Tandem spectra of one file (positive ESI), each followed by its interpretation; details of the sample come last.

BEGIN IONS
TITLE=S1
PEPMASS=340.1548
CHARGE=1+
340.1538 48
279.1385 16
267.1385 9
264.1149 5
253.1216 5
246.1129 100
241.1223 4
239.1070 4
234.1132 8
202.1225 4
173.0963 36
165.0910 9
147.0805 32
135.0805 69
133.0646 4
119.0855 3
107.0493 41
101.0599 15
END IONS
Ion formula C20H22NO4+; adduct and structure open. Eluted at 480 s.
Peaks:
  m/z 340.1538 C20H22NO4+ precursor
  m/z 279.1385 C19H19O2+
  m/z 267.1385 C18H19O2+
  m/z 253.1216 C17H17O2+
  m/z 246.1129 C14H16NO3+
  m/z 234.1132 C13H16NO3+
  m/z 202.1225 C13H16NO+
  m/z 173.0963 C12H13O+
  m/z 165.0910 C10H13O2+
  m/z 147.0805 C10H11O+
  m/z 135.0805 C9H11O+
  m/z 133.0646 C9H9O+
  m/z 107.0493 C7H7O+
  m/z 101.0599 C5H9O2+

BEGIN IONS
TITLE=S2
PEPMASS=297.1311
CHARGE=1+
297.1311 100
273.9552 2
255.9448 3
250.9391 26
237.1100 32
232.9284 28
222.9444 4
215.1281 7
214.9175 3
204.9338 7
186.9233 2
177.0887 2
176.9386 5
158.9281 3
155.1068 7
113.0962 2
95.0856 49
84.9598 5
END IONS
C13H22NaO6+; most likely C13H22O6 as [M+Na]+. No structure assigned. Eluted at 481 s.
Possible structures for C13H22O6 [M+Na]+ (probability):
  14% 2,2-bis(acetyloxymethyl)pentyl acetate, CCCC(COC(C)=O)(COC(C)=O)COC(C)=O
  6% 4,7-diacetyloxyheptyl acetate, CC(=O)OCCCC(CCCOC(C)=O)OC(C)=O
  6% (3,5-diacetyloxy-2,4-dimethylpentyl) acetate, CC(=O)OCC(C)C(OC(C)=O)C(C)COC(C)=O
  6% CCCCC(OC(C)=O)C(COC(C)=O)OC(C)=O (in silico)
  68% something else
Peaks:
  m/z 297.1311 C13H22NaO6+ precursor
  m/z 237.1100 C11H18NaO4+
  m/z 215.1281 C11H19O4+
  m/z 155.1068 C9H15O2+
  m/z 113.0962 C7H13O+
  m/z 95.0856 C7H11+

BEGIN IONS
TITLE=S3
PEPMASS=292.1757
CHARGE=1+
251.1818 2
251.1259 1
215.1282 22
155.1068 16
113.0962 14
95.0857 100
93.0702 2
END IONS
Ion formula C13H26NO6+; adduct and structure open. Likely class: Carboxylic acids and derivatives. Eluted at 482 s.
Peaks:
  m/z 215.1282 C11H19O4+
  m/z 155.1068 C9H15O2+
  m/z 113.0962 C7H13O+
  m/z 95.0857 C7H11+

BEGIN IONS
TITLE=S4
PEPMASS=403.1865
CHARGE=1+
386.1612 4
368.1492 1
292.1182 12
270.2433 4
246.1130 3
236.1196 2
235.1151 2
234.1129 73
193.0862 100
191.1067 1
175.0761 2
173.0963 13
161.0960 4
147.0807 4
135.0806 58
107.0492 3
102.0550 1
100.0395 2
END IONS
C21H27N2O6+; most likely C21H23NO6 as [M+NH4]+. No structure assigned. Likely class: Benzene and substituted derivatives. Eluted at 489 s.
Peaks:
  m/z 292.1182 C15H18NO5+
  m/z 234.1129 C13H16NO3+
  m/z 193.0862 C11H13O3+
  m/z 173.0963 C12H13O+
  m/z 135.0806 C9H11O+

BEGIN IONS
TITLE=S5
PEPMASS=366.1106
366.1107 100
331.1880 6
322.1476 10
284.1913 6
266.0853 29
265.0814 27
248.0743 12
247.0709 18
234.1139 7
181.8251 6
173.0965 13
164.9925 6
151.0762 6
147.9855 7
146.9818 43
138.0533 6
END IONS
Unassigned. Eluted at 492 s.

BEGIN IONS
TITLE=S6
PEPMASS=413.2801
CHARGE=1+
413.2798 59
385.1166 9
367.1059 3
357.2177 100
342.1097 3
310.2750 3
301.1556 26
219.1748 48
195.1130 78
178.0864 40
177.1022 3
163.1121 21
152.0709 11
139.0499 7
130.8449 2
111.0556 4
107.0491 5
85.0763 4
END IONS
C25H37N2O3+; most likely C25H36N2O3 as [M+H]+. No structure assigned. Eluted at 493 s.
Peaks:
  m/z 413.2798 C25H37N2O3+ precursor
  m/z 357.2177 C21H29N2O3+
  m/z 301.1556 C17H21N2O3+
  m/z 219.1748 C15H23O+
  m/z 195.1130 C10H15N2O2+
  m/z 178.0864 C10H12NO2+
  m/z 163.1121 C11H15O+
  m/z 152.0709 C8H10NO2+
  m/z 139.0499 C6H7N2O2+
  m/z 111.0556 C5H7N2O+
  m/z 107.0491 C7H7O+

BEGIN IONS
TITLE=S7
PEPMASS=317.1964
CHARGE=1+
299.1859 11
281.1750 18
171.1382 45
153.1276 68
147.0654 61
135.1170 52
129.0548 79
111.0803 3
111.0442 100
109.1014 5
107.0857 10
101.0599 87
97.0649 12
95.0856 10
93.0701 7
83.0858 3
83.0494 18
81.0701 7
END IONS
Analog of 3-hydroxydecanoyl glutamic acid (CCCCCCCC(O)CC(=O)NC(CCC(=O)O)C(=O)O); mass difference -0.9952, +CH -N. Ion C16H29O6+, neutral C16H28O6. Treat the relationship as a lead only. Eluted at 513 s.
Peaks:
  m/z 299.1859 C16H27O5+
  m/z 281.1750 C16H25O4+
  m/z 153.1276 C10H17O+
  m/z 147.0654 C6H11O4+
  m/z 135.1170 C10H15+
  m/z 129.0548 C6H9O3+
  m/z 109.1014 C8H13+
  m/z 107.0857 C8H11+
  m/z 101.0599 C5H9O2+
  m/z 97.0649 C6H9O+
  m/z 95.0856 C7H11+
  m/z 93.0701 C7H9+
  m/z 83.0858 C6H11+
  m/z 83.0494 C5H7O+
  m/z 81.0701 C6H9+

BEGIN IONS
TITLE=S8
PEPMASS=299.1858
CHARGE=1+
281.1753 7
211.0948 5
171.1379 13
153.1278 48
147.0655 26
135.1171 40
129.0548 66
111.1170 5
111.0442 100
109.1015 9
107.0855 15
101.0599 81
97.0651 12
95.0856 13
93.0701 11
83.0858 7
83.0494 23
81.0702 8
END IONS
Ion formula C16H27O5+; adduct and structure open. Eluted at 513 s.
Peaks:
  m/z 281.1753 C16H25O4+
  m/z 171.1379 C10H19O2+
  m/z 153.1278 C10H17O+
  m/z 147.0655 C6H11O4+
  m/z 135.1171 C10H15+
  m/z 129.0548 C6H9O3+
  m/z 111.1170 C8H15+
  m/z 111.0442 C6H7O2+
  m/z 109.1015 C8H13+
  m/z 107.0855 C8H11+
  m/z 101.0599 C5H9O2+
  m/z 97.0651 C6H9O+
  m/z 95.0856 C7H11+
  m/z 93.0701 C7H9+
  m/z 83.0858 C6H11+
  m/z 83.0494 C5H7O+
  m/z 81.0702 C6H9+

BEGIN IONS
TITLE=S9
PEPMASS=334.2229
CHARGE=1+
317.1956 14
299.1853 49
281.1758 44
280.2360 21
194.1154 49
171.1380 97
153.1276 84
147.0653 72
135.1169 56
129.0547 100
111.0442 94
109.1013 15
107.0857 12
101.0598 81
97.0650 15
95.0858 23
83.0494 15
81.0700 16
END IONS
C16H32NO6+; most likely C16H28O6 as [M+NH4]+. No structure assigned. Eluted at 514 s.
Possible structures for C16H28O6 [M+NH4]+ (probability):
  17% O=C(O)CCCCCCCCCOC(=O)CCCCC(=O)O (in silico)
  83% something else
Peaks:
  m/z 317.1956 C16H29O6+
  m/z 299.1853 C16H27O5+
  m/z 281.1758 C16H25O4+
  m/z 171.1380 C10H19O2+
  m/z 153.1276 C10H17O+
  m/z 147.0653 C6H11O4+
  m/z 135.1169 C10H15+
  m/z 129.0547 C6H9O3+
  m/z 111.0442 C6H7O2+
  m/z 109.1013 C8H13+
  m/z 107.0857 C8H11+
  m/z 101.0598 C5H9O2+
  m/z 97.0650 C6H9O+
  m/z 95.0858 C7H11+
  m/z 83.0494 C5H7O+
  m/z 81.0700 C6H9+

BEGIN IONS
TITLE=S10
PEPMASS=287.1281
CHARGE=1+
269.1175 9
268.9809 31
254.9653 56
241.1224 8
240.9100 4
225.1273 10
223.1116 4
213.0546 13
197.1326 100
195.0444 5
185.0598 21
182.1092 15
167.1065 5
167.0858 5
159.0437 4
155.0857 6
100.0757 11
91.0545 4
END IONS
Ion formula C17H19O4+; adduct and structure open. Eluted at 522 s.
Peaks:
  m/z 269.1175 C17H17O3+
  m/z 241.1224 C16H17O2+
  m/z 225.1273 C16H17O+
  m/z 223.1116 C16H15O+
  m/z 213.0546 C13H9O3+
  m/z 197.1326 C15H17+
  m/z 185.0598 C12H9O2+
  m/z 182.1092 C14H14+•
  m/z 167.1065 C10H15O2+
  m/z 167.0858 C13H11+
  m/z 155.0857 C12H11+

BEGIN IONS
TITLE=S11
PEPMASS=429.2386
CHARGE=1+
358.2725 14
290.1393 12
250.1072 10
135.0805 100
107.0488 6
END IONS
Ion formula C24H33N2O5+; adduct and structure open. Eluted at 525 s.
Peaks:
  m/z 290.1393 C16H20NO4+
  m/z 250.1072 C13H16NO4+
  m/z 135.0805 C9H11O+
  m/z 107.0488 C7H7O+

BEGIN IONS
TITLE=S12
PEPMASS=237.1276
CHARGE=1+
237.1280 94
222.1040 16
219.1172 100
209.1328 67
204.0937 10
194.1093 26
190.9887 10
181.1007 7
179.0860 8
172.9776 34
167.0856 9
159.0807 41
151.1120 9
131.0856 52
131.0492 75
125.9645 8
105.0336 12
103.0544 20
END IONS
Ion formula C17H17O+; adduct and structure open. Eluted at 531 s.
Peaks:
  m/z 237.1280 C17H17O+ precursor
  m/z 222.1040 C16H14O+•
  m/z 219.1172 C17H15+
  m/z 209.1328 C16H17+
  m/z 194.1093 C15H14+•
  m/z 181.1007 C14H13+
  m/z 179.0860 C14H11+
  m/z 167.0856 C13H11+
  m/z 159.0807 C11H11O+
  m/z 131.0856 C10H11+
  m/z 131.0492 C9H7O+
  m/z 105.0336 C7H5O+
  m/z 103.0544 C8H7+

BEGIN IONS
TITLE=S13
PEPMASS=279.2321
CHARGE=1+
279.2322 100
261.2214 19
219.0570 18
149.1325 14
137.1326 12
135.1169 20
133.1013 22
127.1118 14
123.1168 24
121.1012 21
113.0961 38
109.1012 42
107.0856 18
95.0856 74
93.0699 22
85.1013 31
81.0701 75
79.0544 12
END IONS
Ion formula C18H31O2+; adduct and structure open. Eluted at 533 s.
Peaks:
  m/z 279.2322 C18H31O2+ precursor
  m/z 261.2214 C18H29O+
  m/z 149.1325 C11H17+
  m/z 137.1326 C10H17+
  m/z 135.1169 C10H15+
  m/z 133.1013 C10H13+
  m/z 127.1118 C8H15O+
  m/z 123.1168 C9H15+
  m/z 121.1012 C9H13+
  m/z 113.0961 C7H13O+
  m/z 109.1012 C8H13+
  m/z 107.0856 C8H11+
  m/z 95.0856 C7H11+
  m/z 93.0699 C7H9+
  m/z 85.1013 C6H13+
  m/z 81.0701 C6H9+
  m/z 79.0544 C6H7+

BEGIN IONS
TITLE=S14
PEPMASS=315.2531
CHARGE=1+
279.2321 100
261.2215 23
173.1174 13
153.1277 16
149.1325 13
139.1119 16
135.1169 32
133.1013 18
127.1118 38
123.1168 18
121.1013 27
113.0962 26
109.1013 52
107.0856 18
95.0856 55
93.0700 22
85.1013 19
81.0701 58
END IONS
C18H35O4+; most likely C18H34O4 as [M+H]+. No structure assigned. Eluted at 534 s.
Possible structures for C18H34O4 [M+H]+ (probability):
  10% 18-hydroxy-(9,10)-epoxy-octadecanoate, O=C(O)CCCCCCCC1OC1CCCCCCCCO
  90% something else
Peaks:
  m/z 279.2321 C18H31O2+
  m/z 261.2215 C18H29O+
  m/z 173.1174 C9H17O3+
  m/z 153.1277 C10H17O+
  m/z 149.1325 C11H17+
  m/z 139.1119 C9H15O+
  m/z 135.1169 C10H15+
  m/z 133.1013 C10H13+
  m/z 127.1118 C8H15O+
  m/z 123.1168 C9H15+
  m/z 121.1013 C9H13+
  m/z 113.0962 C7H13O+
  m/z 109.1013 C8H13+
  m/z 107.0856 C8H11+
  m/z 95.0856 C7H11+
  m/z 93.0700 C7H9+
  m/z 85.1013 C6H13+
  m/z 81.0701 C6H9+

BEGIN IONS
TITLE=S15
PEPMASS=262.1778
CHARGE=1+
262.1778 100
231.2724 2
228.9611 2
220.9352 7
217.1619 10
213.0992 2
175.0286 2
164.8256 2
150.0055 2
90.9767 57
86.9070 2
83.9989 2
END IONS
Not annotated. Eluted at 539 s.

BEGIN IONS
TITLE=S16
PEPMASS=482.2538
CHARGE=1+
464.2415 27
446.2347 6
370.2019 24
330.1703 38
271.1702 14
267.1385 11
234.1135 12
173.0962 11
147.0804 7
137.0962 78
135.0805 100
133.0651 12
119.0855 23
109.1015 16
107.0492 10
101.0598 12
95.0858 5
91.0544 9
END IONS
Precursor ion composition C28H36NO6+; no structure assigned. Eluted at 541 s.
Peaks:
  m/z 370.2019 C22H28NO4+
  m/z 330.1703 C19H24NO4+
  m/z 271.1702 C18H23O2+
  m/z 267.1385 C18H19O2+
  m/z 234.1135 C13H16NO3+
  m/z 173.0962 C12H13O+
  m/z 147.0804 C10H11O+
  m/z 137.0962 C9H13O+
  m/z 135.0805 C9H11O+
  m/z 133.0651 C9H9O+
  m/z 119.0855 C9H11+
  m/z 109.1015 C8H13+
  m/z 107.0492 C7H7O+
  m/z 101.0598 C5H9O2+
  m/z 95.0858 C7H11+
  m/z 91.0544 C7H7+

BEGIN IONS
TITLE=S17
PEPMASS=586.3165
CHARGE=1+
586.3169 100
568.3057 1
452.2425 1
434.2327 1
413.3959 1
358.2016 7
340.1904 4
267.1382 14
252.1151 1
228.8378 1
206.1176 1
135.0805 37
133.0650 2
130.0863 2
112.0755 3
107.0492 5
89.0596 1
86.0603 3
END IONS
C36H44NO6+; most likely C36H43NO6 as [M+H]+. No structure assigned. Eluted at 544 s.
Possible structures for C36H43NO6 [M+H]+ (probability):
  18% CC(C)(c1ccc(O)cc1)c1ccc(OCC(O)CNCC(O)COc2ccc(C(C)(C)c3ccc(O)cc3)cc2)cc1 (in silico)
  82% something else
Peaks:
  m/z 586.3169 C36H44NO6+ precursor
  m/z 358.2016 C21H28NO4+
  m/z 340.1904 C21H26NO3+
  m/z 267.1382 C18H19O2+
  m/z 135.0805 C9H11O+
  m/z 133.0650 C9H9O+
  m/z 130.0863 C6H12NO2+
  m/z 112.0755 C6H10NO+
  m/z 107.0492 C7H7O+
  m/z 86.0603 C4H8NO+

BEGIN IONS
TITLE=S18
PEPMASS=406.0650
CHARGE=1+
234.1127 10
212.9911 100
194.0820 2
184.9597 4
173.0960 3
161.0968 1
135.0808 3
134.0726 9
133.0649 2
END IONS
C19H21BrNO4+; most likely C19H20BrNO4 as [M+H]+. No structure assigned. Eluted at 546 s.
Possible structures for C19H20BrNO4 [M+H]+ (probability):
  12% CC(C)(c1ccc(OCC2CNC(=O)O2)cc1)c1ccc(O)c(Br)c1 (in silico)
  88% something else
Peaks:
  m/z 234.1127 C13H16NO3+
  m/z 212.9911 C9H10BrO+
  m/z 184.9597 C7H6BrO+

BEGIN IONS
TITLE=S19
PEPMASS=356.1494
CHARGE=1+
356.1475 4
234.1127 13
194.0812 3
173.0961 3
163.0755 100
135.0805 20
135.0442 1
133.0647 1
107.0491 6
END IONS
Ion formula C20H22NO5+; adduct and structure open. Eluted at 550 s.
Peaks:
  m/z 356.1475 C20H22NO5+ precursor
  m/z 234.1127 C13H16NO3+
  m/z 163.0755 C10H11O2+
  m/z 135.0805 C9H11O+
  m/z 107.0491 C7H7O+

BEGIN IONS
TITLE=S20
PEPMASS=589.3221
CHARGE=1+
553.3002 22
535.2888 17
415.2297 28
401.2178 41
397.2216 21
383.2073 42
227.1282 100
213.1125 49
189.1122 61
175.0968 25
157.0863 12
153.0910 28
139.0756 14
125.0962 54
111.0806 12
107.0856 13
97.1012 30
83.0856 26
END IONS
Ion formula C29H49O12+; adduct and structure open. Eluted at 567 s.
Peaks:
  m/z 553.3002 C29H45O10+
  m/z 401.2178 C20H33O8+
  m/z 397.2216 C21H33O7+
  m/z 383.2073 C20H31O7+
  m/z 227.1282 C12H19O4+
  m/z 213.1125 C11H17O4+
  m/z 189.1122 C9H17O4+
  m/z 175.0968 C8H15O4+
  m/z 157.0863 C8H13O3+
  m/z 153.0910 C9H13O2+
  m/z 139.0756 C8H11O2+
  m/z 125.0962 C8H13O+
  m/z 111.0806 C7H11O+
  m/z 107.0856 C8H11+
  m/z 97.1012 C7H13+
  m/z 83.0856 C6H11+

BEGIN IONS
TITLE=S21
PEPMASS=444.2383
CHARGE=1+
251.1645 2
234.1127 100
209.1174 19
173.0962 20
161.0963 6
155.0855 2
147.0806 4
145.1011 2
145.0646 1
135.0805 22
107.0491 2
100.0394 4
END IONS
Ion formula C25H34NO6+; adduct and structure open. Likely class: Benzene and substituted derivatives. Eluted at 570 s.
Peaks:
  m/z 234.1127 C13H16NO3+
  m/z 209.1174 C12H17O3+
  m/z 173.0962 C12H13O+
  m/z 161.0963 C11H13O+
  m/z 147.0806 C10H11O+
  m/z 135.0805 C9H11O+

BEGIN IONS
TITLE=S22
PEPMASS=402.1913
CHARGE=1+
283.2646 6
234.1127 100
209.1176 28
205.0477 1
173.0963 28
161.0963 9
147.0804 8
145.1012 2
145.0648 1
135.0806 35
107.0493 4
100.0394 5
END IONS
Ion formula C22H28NO6+; adduct and structure open. Eluted at 570 s.
Peaks:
  m/z 234.1127 C13H16NO3+
  m/z 209.1176 C12H17O3+
  m/z 173.0963 C12H13O+
  m/z 161.0963 C11H13O+
  m/z 147.0804 C10H11O+
  m/z 135.0806 C9H11O+
  m/z 100.0394 C4H6NO2+

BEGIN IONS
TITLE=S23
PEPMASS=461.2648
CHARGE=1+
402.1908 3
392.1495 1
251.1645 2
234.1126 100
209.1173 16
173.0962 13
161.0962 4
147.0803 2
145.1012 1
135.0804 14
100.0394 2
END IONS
C25H37N2O6+; most likely C25H33NO6 as [M+NH4]+. No structure assigned. Eluted at 570 s.
Possible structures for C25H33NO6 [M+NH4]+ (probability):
  20% CC(C)OCC(O)COc1ccc(C(C)(C)c2ccc(OCC3CNC(=O)O3)cc2)cc1 (in silico)
  80% something else
Peaks:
  m/z 234.1126 C13H16NO3+
  m/z 209.1173 C12H17O3+
  m/z 173.0962 C12H13O+
  m/z 161.0962 C11H13O+
  m/z 135.0804 C9H11O+

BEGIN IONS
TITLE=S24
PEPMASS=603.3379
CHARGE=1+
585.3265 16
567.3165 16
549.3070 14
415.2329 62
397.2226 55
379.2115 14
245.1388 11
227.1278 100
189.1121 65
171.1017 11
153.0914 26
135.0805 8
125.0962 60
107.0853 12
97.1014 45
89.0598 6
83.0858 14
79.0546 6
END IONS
Ion formula C30H51O12+; adduct and structure open. Eluted at 579 s.
Peaks:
  m/z 585.3265 C30H49O11+
  m/z 567.3165 C30H47O10+
  m/z 549.3070 C30H45O9+
  m/z 415.2329 C21H35O8+
  m/z 397.2226 C21H33O7+
  m/z 379.2115 C21H31O6+
  m/z 245.1388 C12H21O5+
  m/z 227.1278 C12H19O4+
  m/z 189.1121 C9H17O4+
  m/z 171.1017 C9H15O3+
  m/z 153.0914 C9H13O2+
  m/z 135.0805 C9H11O+
  m/z 125.0962 C8H13O+
  m/z 107.0853 C8H11+
  m/z 97.1014 C7H13+
  m/z 89.0598 C4H9O2+
  m/z 83.0858 C6H11+
  m/z 79.0546 C6H7+

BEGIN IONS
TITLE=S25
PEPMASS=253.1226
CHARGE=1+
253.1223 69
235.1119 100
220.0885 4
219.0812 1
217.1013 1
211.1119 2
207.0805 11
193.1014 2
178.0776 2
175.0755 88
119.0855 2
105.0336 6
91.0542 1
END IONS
C17H17O2+; most likely C17H16O2 as [M+H]+. No structure assigned. Eluted at 587 s.
Peaks:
  m/z 253.1223 C17H17O2+ precursor
  m/z 235.1119 C17H15O+
  m/z 207.0805 C15H11O+
  m/z 175.0755 C11H11O2+
  m/z 105.0336 C7H5O+

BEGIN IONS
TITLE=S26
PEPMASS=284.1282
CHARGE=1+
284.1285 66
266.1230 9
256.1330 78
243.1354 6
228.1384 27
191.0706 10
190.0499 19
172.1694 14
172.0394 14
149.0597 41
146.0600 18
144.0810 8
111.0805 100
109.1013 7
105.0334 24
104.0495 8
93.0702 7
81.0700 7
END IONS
Ion formula C17H18NO3+; adduct and structure open. Eluted at 600 s.
Peaks:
  m/z 284.1285 C17H18NO3+ precursor
  m/z 256.1330 C16H18NO2+
  m/z 228.1384 C15H18NO+
  m/z 191.0706 C11H11O3+
  m/z 190.0499 C10H8NO3+
  m/z 172.0394 C10H6NO2+
  m/z 149.0597 C9H9O2+
  m/z 146.0600 C9H8NO+
  m/z 144.0810 C10H10N+
  m/z 111.0805 C7H11O+
  m/z 109.1013 C8H13+
  m/z 105.0334 C7H5O+
  m/z 104.0495 C7H6N+
  m/z 93.0702 C7H9+
  m/z 81.0700 C6H9+

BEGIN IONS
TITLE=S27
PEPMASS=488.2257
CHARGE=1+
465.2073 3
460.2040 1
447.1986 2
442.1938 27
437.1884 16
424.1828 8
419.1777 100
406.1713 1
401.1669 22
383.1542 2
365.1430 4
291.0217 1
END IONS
No annotation. Eluted at 601 s.

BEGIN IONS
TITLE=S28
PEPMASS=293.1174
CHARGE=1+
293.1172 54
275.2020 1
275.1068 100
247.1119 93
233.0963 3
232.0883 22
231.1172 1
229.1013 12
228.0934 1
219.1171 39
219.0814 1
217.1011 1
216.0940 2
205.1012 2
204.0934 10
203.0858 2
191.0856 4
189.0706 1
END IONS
C19H17O3+; most likely C19H16O3 as [M+H]+. No structure assigned. Eluted at 603 s.
Peaks:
  m/z 293.1172 C19H17O3+ precursor
  m/z 275.1068 C19H15O2+
  m/z 247.1119 C18H15O+
  m/z 232.0883 C17H12O+•
  m/z 229.1013 C18H13+
  m/z 219.1171 C17H15+
  m/z 204.0934 C16H12+•

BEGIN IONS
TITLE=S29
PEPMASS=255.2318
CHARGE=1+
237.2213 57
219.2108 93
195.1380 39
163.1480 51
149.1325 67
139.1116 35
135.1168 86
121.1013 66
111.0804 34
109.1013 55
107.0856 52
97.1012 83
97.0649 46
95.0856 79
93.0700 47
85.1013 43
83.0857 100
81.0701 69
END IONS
Ion formula C16H31O2+; adduct and structure open. Likely class: Fatty Acyls. Eluted at 610 s.
Peaks:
  m/z 237.2213 C16H29O+
  m/z 219.2108 C16H27+
  m/z 139.1116 C9H15O+
  m/z 135.1168 C10H15+
  m/z 121.1013 C9H13+
  m/z 111.0804 C7H11O+
  m/z 109.1013 C8H13+
  m/z 107.0856 C8H11+
  m/z 97.1012 C7H13+
  m/z 97.0649 C6H9O+
  m/z 95.0856 C7H11+
  m/z 93.0700 C7H9+
  m/z 85.1013 C6H13+
  m/z 83.0857 C6H11+
  m/z 81.0701 C6H9+

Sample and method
Acquired on: Q Exactive
Run type: blank
Data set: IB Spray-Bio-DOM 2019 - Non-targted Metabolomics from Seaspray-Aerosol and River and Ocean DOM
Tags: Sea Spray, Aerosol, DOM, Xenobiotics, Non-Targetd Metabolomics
